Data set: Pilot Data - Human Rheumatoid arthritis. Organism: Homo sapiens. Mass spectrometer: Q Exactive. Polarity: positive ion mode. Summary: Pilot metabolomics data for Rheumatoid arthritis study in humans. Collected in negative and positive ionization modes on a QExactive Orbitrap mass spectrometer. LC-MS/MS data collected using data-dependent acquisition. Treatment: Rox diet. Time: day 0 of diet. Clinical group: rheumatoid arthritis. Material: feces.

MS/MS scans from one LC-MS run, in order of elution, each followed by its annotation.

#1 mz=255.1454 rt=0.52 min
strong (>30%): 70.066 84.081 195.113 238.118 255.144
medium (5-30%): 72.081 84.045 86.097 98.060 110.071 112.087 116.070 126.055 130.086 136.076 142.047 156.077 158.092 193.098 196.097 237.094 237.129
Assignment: Ion formula probably C11H19N4O3+. This ion alone may not settle the call.
Fragment ions: 70.066 = C4H8N+ (loss of C7H11N3O3); 72.081 = C4H10N+ (loss of C7H9N3O3); 84.045 = C4H6NO+ (loss of C7H13N3O2); 84.081 = C5H10N+ (loss of C6H9N3O3); 86.097 = C5H12N+ (loss of C6H7N3O3); 98.060 = C5H8NO+ (loss of C6H11N3O2); 110.071 = C5H8N3+ (loss of C6H11NO3); 112.087 = C5H10N3+ (loss of C6H9NO3); 116.070 = C5H10NO2+ (loss of C6H9N3O); 126.055 = C6H8NO2+ (loss of C5H11N3O); 130.086 = C6H12NO2+ (loss of C5H7N3O); 136.076 = C8H10NO+ (loss of C3H9N3O2); 156.077 = C6H10N3O2+ (loss of C5H9NO); 158.092 = C6H12N3O2+ (loss of C5H7NO); 193.098 = C10H13N2O2+ (loss of CH6N2O); 195.113 = C10H15N2O2+ (loss of CH4N2O); 196.097 = C10H14NO3+ (loss of CH5N3); 238.118 = C11H16N3O3+ (loss of NH3); 255.144 = precursor

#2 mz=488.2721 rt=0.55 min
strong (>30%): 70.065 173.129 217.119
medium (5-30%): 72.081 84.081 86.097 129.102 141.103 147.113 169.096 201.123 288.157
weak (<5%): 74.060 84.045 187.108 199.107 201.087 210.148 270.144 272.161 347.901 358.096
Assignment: C21H38N5O8+; most likely C21H37N5O8 as [M+H]+. No structure assigned.
Fragment ions: 70.065 = C4H8N+; 72.081 = C4H10N+; 84.045 = C4H6NO+; 84.081 = C5H10N+; 86.097 = C5H12N+; 129.102 = C6H13N2O+; 141.103 = C7H13N2O+; 147.113 = C6H15N2O2+; 169.096 = C8H13N2O2+; 173.129 = C8H17N2O2+; 187.108 = C8H15N2O3+; 199.107 = C9H15N2O3+; 201.087 = C8H13N2O4+; 201.123 = C9H17N2O3+; 217.119 = C9H17N2O4+; 270.144 = C12H20N3O4+

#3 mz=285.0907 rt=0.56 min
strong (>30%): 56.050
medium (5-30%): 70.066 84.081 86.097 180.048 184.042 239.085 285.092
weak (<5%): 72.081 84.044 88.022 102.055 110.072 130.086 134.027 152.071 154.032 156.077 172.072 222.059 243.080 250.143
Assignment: C12H17N2O4S+; most likely C12H16N2O4S as [M+H]+. No structure assigned.
Fragment ions: 56.050 = C3H6N+; 70.066 = C4H8N+; 84.081 = C5H10N+; 86.097 = C5H12N+ (loss of C7H5NO4S); 102.055 = C4H8NO2+ (loss of C8H9NO2S); 154.032 = C7H8NOS+ (loss of C5H9NO3); 180.048 = C9H10NOS+ (loss of C3H7NO3); 184.042 = C8H10NO2S+ (loss of C4H7NO2); 222.059 = C11H12NO2S+ (loss of CH5NO2); 239.085 = C11H15N2O2S+ (loss of CH2O2); 285.092 = precursor
Possible structures for C12H16N2O4S [M+H]+ (probability): CC(=O)Nc1ccc(O)c(SCCC(N)C(=O)O)c1 (in silico) (0.22); something else (0.78)

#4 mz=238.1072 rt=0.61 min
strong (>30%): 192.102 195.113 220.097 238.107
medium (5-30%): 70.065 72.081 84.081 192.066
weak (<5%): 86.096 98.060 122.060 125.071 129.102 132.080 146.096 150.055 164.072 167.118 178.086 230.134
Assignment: C12H16NO4+; most likely C12H15NO4 as [M+H]+. No structure assigned.
Fragment ions: 70.065 = C4H8N+ (loss of C8H8O4); 72.081 = C4H10N+ (loss of C8H6O4); 84.081 = C5H10N+ (loss of C7H6O4); 86.096 = C5H12N+ (loss of C7H4O4); 98.060 = C5H8NO+ (loss of C7H8O3); 192.066 = C10H10NO3+ (loss of C2H6O); 192.102 = C11H14NO2+ (loss of CH2O2); 220.097 = C12H14NO3+ (loss of H2O); 238.107 = precursor

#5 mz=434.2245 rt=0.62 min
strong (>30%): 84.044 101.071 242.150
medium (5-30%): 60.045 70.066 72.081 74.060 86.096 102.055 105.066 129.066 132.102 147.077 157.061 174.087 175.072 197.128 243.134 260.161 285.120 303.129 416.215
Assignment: C17H32N5O8+; most likely C17H31N5O8 as [M+H]+. No structure assigned. Class: Polypeptides.
Fragment ions: 60.045 = C2H6NO+; 70.066 = C4H8N+; 72.081 = C4H10N+; 74.060 = C3H8NO+; 84.044 = C4H6NO+; 86.096 = C5H12N+; 101.071 = C4H9N2O+; 102.055 = C4H8NO2+; 105.066 = C3H9N2O2+; 129.066 = C5H9N2O2+; 132.102 = C6H14NO2+; 147.077 = C5H11N2O3+; 157.061 = C6H9N2O3+; 174.087 = C6H12N3O3+; 175.072 = C6H11N2O4+; 197.128 = C10H17N2O2+; 242.150 = C11H20N3O3+ (loss of C6H12N2O5); 243.134 = C11H19N2O4+ (loss of C6H13N3O4); 260.161 = C11H22N3O4+ (loss of C6H10N2O4); 285.120 = C11H17N4O5+ (loss of C6H15NO3); 416.215 = C17H30N5O7+ (loss of H2O)

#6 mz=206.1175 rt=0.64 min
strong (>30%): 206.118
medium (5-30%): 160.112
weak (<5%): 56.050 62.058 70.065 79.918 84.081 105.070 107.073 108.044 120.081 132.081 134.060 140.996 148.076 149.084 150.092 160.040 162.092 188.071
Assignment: Ion formula C12H16NO2+; adduct and structure open.
Fragment ions: 56.050 = C3H6N+ (loss of C9H10O2); 70.065 = C4H8N+ (loss of C8H8O2); 84.081 = C5H10N+ (loss of C7H6O2); 105.070 = C8H9+ (loss of C4H7NO2); 107.073 = C7H9N+•; 108.044 = C6H6NO+ (loss of C6H10O); 120.081 = C8H10N+ (loss of C4H6O2); 132.081 = C9H10N+ (loss of C3H6O2); 134.060 = C8H8NO+ (loss of C4H8O); 148.076 = C9H10NO+ (loss of C3H6O); 150.092 = C9H12NO+ (loss of C3H4O); 160.112 = C11H14N+ (loss of CH2O2); 162.092 = C10H12NO+ (loss of C2H4O); 206.118 = precursor

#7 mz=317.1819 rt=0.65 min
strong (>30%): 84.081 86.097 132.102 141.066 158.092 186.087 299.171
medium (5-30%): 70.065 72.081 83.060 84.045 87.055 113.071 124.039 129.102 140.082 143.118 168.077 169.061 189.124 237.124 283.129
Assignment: C13H25N4O5+; most likely C13H24N4O5 as [M+H]+. No structure assigned.
Fragment ions: 70.065 = C4H8N+; 72.081 = C4H10N+; 83.060 = C4H7N2+; 84.045 = C4H6NO+; 84.081 = C5H10N+; 86.097 = C5H12N+; 87.055 = C3H7N2O+; 113.071 = C5H9N2O+; 124.039 = C6H6NO2+ (loss of C7H19N3O3); 129.102 = C6H13N2O+ (loss of C7H12N2O4); 132.102 = C6H14NO2+ (loss of C7H11N3O3); 140.082 = C6H10N3O+ (loss of C7H15NO4); 141.066 = C6H9N2O2+ (loss of C7H16N2O3); 143.118 = C7H15N2O+ (loss of C6H10N2O4); 158.092 = C6H12N3O2+ (loss of C7H13NO3); 168.077 = C7H10N3O2+ (loss of C6H15NO3); 169.061 = C7H9N2O3+ (loss of C6H16N2O2); 186.087 = C7H12N3O3+ (loss of C6H13NO2); 189.124 = C8H17N2O3+ (loss of C5H8N2O2); 237.124 = C12H17N2O3+ (loss of CH8N2O2); 299.171 = C13H23N4O4+ (loss of H2O)

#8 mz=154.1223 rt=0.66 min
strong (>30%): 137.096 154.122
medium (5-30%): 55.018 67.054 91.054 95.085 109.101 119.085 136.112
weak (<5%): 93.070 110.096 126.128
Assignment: Ion formula C9H16NO+; adduct and structure open.
Fragment ions: 55.018 = C3H3O+ (loss of C6H13N); 67.054 = C5H7+ (loss of C4H9NO); 91.054 = C7H7+ (loss of C2H9NO); 93.070 = C7H9+ (loss of C2H7NO); 95.085 = C7H11+ (loss of C2H5NO); 109.101 = C8H13+ (loss of CH3NO); 110.096 = C7H12N+ (loss of C2H4O); 119.085 = C9H11+ (loss of H2O + NH3); 126.128 = C8H16N+ (loss of CO); 136.112 = C9H14N+ (loss of H2O); 137.096 = C9H13O+ (loss of NH3); 154.122 = precursor

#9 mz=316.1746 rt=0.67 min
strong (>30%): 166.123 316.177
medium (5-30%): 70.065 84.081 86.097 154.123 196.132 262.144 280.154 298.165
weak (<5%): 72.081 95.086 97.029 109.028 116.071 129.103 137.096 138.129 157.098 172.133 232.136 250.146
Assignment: Level 4: C15H25NO6 | [M+H]+.
Fragment ions: 70.065 = C4H8N+; 72.081 = C4H10N+; 84.081 = C5H10N+; 86.097 = C5H12N+; 95.086 = C7H11+; 97.029 = C5H5O2+; 109.028 = C6H5O2+; 116.071 = C5H10NO2+; 137.096 = C9H13O+ (loss of C6H13NO5); 138.129 = C9H16N+ (loss of C6H10O6); 154.123 = C9H16NO+ (loss of C6H10O5); 166.123 = C10H16NO+ (loss of C5H10O5); 172.133 = C9H18NO2+ (loss of C6H8O4); 196.132 = C11H18NO2+ (loss of C4H8O4); 262.144 = C15H20NO3+ (loss of 3 H2O); 280.154 = C15H22NO4+ (loss of 2 H2O); 298.165 = C15H24NO5+ (loss of H2O); 316.177 = precursor

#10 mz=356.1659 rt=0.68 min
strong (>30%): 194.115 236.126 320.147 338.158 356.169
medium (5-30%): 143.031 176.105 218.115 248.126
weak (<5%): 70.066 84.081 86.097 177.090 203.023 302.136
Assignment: C15H27NNaO7+; most likely C15H27NO7 as [M+Na]+. No structure assigned.
Fragment ions: 86.097 = C5H12N+; 143.031 = C4H8NaO4+; 176.105 = C9H15NNaO+ (loss of C6H12O6); 194.115 = C9H17NNaO2+ (loss of C6H10O5); 218.115 = C11H17NNaO2+ (loss of C4H10O5); 236.126 = C11H19NNaO3+ (loss of C4H8O4); 248.126 = C12H19NNaO3+ (loss of C3H8O4); 338.158 = C15H25NNaO6+ (loss of H2O); 356.169 = precursor

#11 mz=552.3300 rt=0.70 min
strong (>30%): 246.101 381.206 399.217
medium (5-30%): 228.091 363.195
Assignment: No annotation.

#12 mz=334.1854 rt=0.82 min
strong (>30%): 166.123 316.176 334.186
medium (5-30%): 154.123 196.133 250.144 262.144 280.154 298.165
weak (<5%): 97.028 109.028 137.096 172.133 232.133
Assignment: C15H28NO7+; most likely C15H27NO7 as [M+H]+. No structure assigned.
Fragment ions: 97.028 = C5H5O2+; 154.123 = C9H16NO+ (loss of C6H12O6); 166.123 = C10H16NO+ (loss of C5H12O6); 196.133 = C11H18NO2+ (loss of C4H10O5); 250.144 = C14H20NO3+ (loss of CH8O4); 262.144 = C15H20NO3+ (loss of H8O4); 280.154 = C15H22NO4+ (loss of 3 H2O); 298.165 = C15H24NO5+ (loss of 2 H2O); 316.176 = C15H26NO6+ (loss of H2O); 334.186 = precursor

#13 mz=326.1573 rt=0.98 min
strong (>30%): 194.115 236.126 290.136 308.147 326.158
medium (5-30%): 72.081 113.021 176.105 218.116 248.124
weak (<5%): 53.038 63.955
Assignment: C14H25NNaO6+; most likely C14H25NO6 as [M+Na]+. No structure assigned.
Fragment ions: 53.038 = C4H5+; 72.081 = C4H10N+; 113.021 = C3H6NaO3+; 176.105 = C9H15NNaO+ (loss of C5H10O5); 194.115 = C9H17NNaO2+ (loss of C5H8O4); 218.116 = C11H17NNaO2+ (loss of C3H8O4); 236.126 = C11H19NNaO3+ (loss of C3H6O3); 308.147 = C14H23NNaO5+ (loss of H2O); 326.158 = precursor
Possible structures for C14H25NO6 [M+Na]+ (probability): CC(C)CC1CC(=O)N(CC2(O)OCC(O)C(O)C2O)C1 (0.29); something else (0.71)

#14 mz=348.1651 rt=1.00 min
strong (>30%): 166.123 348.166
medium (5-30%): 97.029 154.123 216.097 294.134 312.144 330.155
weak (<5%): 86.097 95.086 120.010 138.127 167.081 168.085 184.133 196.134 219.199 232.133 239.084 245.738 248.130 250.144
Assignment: Ion formula C15H26NO8+; adduct and structure open.
Fragment ions: 86.097 = C5H12N+; 95.086 = C7H11+; 97.029 = C5H5O2+; 138.127 = C9H16N+; 154.123 = C9H16NO+ (loss of C6H10O7); 166.123 = C10H16NO+ (loss of C5H10O7); 184.133 = C10H18NO2+ (loss of C5H8O6); 196.134 = C11H18NO2+ (loss of C4H8O6); 232.133 = C14H18NO2+ (loss of CH8O6); 250.144 = C14H20NO3+ (loss of CH6O5); 294.134 = C15H20NO5+ (loss of 3 H2O); 312.144 = C15H22NO6+ (loss of 2 H2O); 330.155 = C15H24NO7+ (loss of H2O); 348.166 = precursor

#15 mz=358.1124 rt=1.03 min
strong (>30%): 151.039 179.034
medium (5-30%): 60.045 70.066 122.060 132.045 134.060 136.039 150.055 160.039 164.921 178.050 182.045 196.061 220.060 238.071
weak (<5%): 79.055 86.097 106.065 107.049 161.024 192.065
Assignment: Ion formula C15H20NO9+; adduct and structure open.
Fragment ions: 60.045 = C2H6NO+; 70.066 = C4H8N+; 86.097 = C5H12N+; 122.060 = C7H8NO+; 132.045 = C8H6NO+; 134.060 = C8H8NO+; 136.039 = C7H6NO2+; 150.055 = C8H8NO2+; 151.039 = C8H7O3+; 160.039 = C9H6NO2+ (loss of C6H14O7); 161.024 = C9H5O3+ (loss of C6H15NO6); 178.050 = C9H8NO3+ (loss of C6H12O6); 179.034 = C9H7O4+ (loss of C6H13NO5); 182.045 = C8H8NO4+ (loss of C7H12O5); 196.061 = C9H10NO4+ (loss of C6H10O5); 220.060 = C11H10NO4+ (loss of C4H10O5); 238.071 = C11H12NO5+ (loss of C4H8O4)

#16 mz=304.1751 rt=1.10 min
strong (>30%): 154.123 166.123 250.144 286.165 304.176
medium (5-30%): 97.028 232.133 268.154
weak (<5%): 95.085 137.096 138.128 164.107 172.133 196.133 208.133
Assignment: C14H26NO6+; most likely C14H25NO6 as [M+H]+. No structure assigned.
Fragment ions: 97.028 = C5H5O2+; 154.123 = C9H16NO+ (loss of C5H10O5); 166.123 = C10H16NO+ (loss of C4H10O5); 172.133 = C9H18NO2+ (loss of C5H8O4); 196.133 = C11H18NO2+ (loss of C3H8O4); 232.133 = C14H18NO2+ (loss of H8O4); 250.144 = C14H20NO3+ (loss of 3 H2O); 268.154 = C14H22NO4+ (loss of 2 H2O); 286.165 = C14H24NO5+ (loss of H2O); 304.176 = precursor
Possible structures for C14H25NO6 [M+H]+ (probability): O=C(O)CC1(CNCC2(O)OCC(O)C2O)CCCCC1 (in silico) (0.14); CC(C)CC1CC(=O)N(CC2(O)OCC(O)C(O)C2O)C1 (0.03); something else (0.83)

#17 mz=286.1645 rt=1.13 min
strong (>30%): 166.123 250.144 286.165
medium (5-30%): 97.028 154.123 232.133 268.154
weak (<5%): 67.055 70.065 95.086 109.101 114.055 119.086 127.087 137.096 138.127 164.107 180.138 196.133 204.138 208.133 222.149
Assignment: Ion formula C14H24NO5+; adduct and structure open.
Fragment ions: 95.086 = C7H11+ (loss of C7H13NO5); 97.028 = C5H5O2+ (loss of C9H19NO3); 109.101 = C8H13+ (loss of C6H11NO5); 114.055 = C5H8NO2+ (loss of C9H16O3); 138.127 = C9H16N+ (loss of C5H8O5); 154.123 = C9H16NO+ (loss of C5H8O4); 164.107 = C10H14NO+ (loss of C4H10O4); 166.123 = C10H16NO+ (loss of C4H8O4); 180.138 = C11H18NO+ (loss of C3H6O4); 196.133 = C11H18NO2+ (loss of C3H6O3); 208.133 = C12H18NO2+ (loss of C2H6O3); 232.133 = C14H18NO2+ (loss of 3 H2O); 250.144 = C14H20NO3+ (loss of 2 H2O); 268.154 = C14H22NO4+ (loss of H2O); 286.165 = precursor

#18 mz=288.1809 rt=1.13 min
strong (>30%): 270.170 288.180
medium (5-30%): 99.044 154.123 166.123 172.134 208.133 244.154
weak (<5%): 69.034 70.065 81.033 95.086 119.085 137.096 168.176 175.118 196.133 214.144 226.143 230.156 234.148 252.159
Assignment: C14H26NO5+; most likely C14H25NO5 as [M+H]+. No structure assigned.
Fragment ions: 69.034 = C4H5O+; 70.065 = C4H8N+; 81.033 = C5H5O+; 95.086 = C7H11+ (loss of C7H15NO5); 99.044 = C5H7O2+ (loss of C9H19NO3); 119.085 = C9H11+ (loss of C5H15NO5); 137.096 = C9H13O+ (loss of C5H13NO4); 154.123 = C9H16NO+ (loss of C5H10O4); 166.123 = C10H16NO+ (loss of C4H10O4); 172.134 = C9H18NO2+ (loss of C5H8O3); 196.133 = C11H18NO2+ (loss of C3H8O3); 208.133 = C12H18NO2+ (loss of C2H8O3); 214.144 = C11H20NO3+ (loss of C3H6O2); 226.143 = C12H20NO3+ (loss of C2H6O2); 234.148 = C14H20NO2+ (loss of 3 H2O); 244.154 = C12H22NO4+ (loss of C2H4O); 252.159 = C14H22NO3+ (loss of 2 H2O); 270.170 = C14H24NO4+ (loss of H2O); 288.180 = precursor

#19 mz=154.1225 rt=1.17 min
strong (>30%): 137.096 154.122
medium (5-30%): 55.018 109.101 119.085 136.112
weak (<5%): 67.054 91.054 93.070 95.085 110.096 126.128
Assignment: Ion formula C9H16NO+; adduct and structure open.
Fragment ions: 55.018 = C3H3O+ (loss of C6H13N); 67.054 = C5H7+ (loss of C4H9NO); 91.054 = C7H7+ (loss of C2H9NO); 93.070 = C7H9+ (loss of C2H7NO); 95.085 = C7H11+ (loss of C2H5NO); 109.101 = C8H13+ (loss of CH3NO); 110.096 = C7H12N+ (loss of C2H4O); 119.085 = C9H11+ (loss of H2O + NH3); 126.128 = C8H16N+ (loss of CO); 136.112 = C9H14N+ (loss of H2O); 137.096 = C9H13O+ (loss of NH3); 154.122 = precursor

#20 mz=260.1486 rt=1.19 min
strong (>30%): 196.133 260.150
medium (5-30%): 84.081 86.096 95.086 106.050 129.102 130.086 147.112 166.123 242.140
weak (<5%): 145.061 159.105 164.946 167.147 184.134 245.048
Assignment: C12H22NO5+; most likely C12H21NO5 as [M+H]+. No structure assigned.
Fragment ions: 84.081 = C5H10N+ (loss of C7H12O5); 86.096 = C5H12N+ (loss of C7H10O5); 95.086 = C7H11+ (loss of C5H11NO5); 106.050 = C3H8NO3+ (loss of C9H14O2); 130.086 = C6H12NO2+ (loss of C6H10O3); 166.123 = C10H16NO+ (loss of C2H6O4); 184.134 = C10H18NO2+ (loss of C2H4O3); 196.133 = C11H18NO2+ (loss of CH2O2 + H2O); 242.140 = C12H20NO4+ (loss of H2O); 260.150 = precursor

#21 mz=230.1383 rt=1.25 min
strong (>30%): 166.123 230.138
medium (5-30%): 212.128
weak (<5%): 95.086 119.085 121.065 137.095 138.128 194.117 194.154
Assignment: C11H20NO4+; most likely C11H19NO4 as [M+H]+. No structure assigned.
Fragment ions: 95.086 = C7H11+ (loss of C4H9NO4); 138.128 = C9H16N+ (loss of C2H4O4); 166.123 = C10H16NO+ (loss of CH2O2 + H2O); 212.128 = C11H18NO3+ (loss of H2O); 230.138 = precursor
Possible structures for C11H19NO4 [M+H]+ (probability): O=C(O)CNCC1(CC(=O)O)CCCCC1 (in silico) (0.13); CCCCCCC(=CC(=O)O)NCC(=O)O (in silico) (0.03); something else (0.84)

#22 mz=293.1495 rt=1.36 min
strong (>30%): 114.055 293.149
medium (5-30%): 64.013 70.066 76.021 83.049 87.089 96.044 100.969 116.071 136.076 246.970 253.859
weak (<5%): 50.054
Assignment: Ion formula C15H21N2O4+; adduct and structure open.
Fragment ions: 70.066 = C4H8N+; 83.049 = C5H7O+; 96.044 = C5H6NO+ (loss of C10H15NO3); 114.055 = C5H8NO2+ (loss of C10H13NO2); 116.071 = C5H10NO2+ (loss of C10H11NO2); 136.076 = C8H10NO+ (loss of C7H11NO3); 293.149 = precursor
Possible structures for C15H20N2O4 [M+H]+ (probability): O=C(O)C1CCCN1C(=O)CCCCn1ccccc1=O (0.30); something else (0.70)

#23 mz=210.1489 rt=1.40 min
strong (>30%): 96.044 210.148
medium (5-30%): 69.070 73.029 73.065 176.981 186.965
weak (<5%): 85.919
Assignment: Ion formula C12H20NO2+; adduct and structure open.
Fragment ions: 69.070 = C5H9+ (loss of C7H11NO2); 73.029 = C3H5O2+ (loss of C9H15N); 73.065 = C4H9O+ (loss of C8H11NO); 96.044 = C5H6NO+ (loss of C7H14O); 210.148 = precursor
Possible structures for C12H19NO2 [M+H]+ (probability): 7-pyridin-3-yloxyheptan-1-ol, OCCCCCCCOc1cccnc1 (0.11); something else (0.89)

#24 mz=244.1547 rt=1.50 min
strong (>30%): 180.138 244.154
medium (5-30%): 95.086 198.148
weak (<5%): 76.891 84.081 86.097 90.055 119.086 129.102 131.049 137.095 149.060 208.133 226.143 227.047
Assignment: Ion formula C12H22NO4+; adduct and structure open. Class: Carboxylic acids and derivatives.
Fragment ions: 84.081 = C5H10N+ (loss of C7H12O4); 95.086 = C7H11+ (loss of C5H11NO4); 119.086 = C9H11+ (loss of C3H11NO4); 180.138 = C11H18NO+ (loss of CH2O2 + H2O); 198.148 = C11H20NO2+ (loss of CH2O2); 226.143 = C12H20NO3+ (loss of H2O); 244.154 = precursor

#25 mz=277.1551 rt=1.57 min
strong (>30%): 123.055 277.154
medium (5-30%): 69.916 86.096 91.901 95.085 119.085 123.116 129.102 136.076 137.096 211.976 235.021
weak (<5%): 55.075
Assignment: Ion formula C15H21N2O3+; adduct and structure open.
Fragment ions: 86.096 = C5H12N+ (loss of C10H9NO3); 95.085 = C7H11+ (loss of C8H10N2O3); 119.085 = C9H11+ (loss of C6H10N2O3); 123.055 = C6H7N2O+ (loss of C9H14O2); 123.116 = C9H15+ (loss of C6H6N2O3); 129.102 = C6H13N2O+ (loss of C9H8O2); 136.076 = C8H10NO+ (loss of C7H11NO2); 137.096 = C9H13O+ (loss of C6H8N2O2); 277.154 = precursor
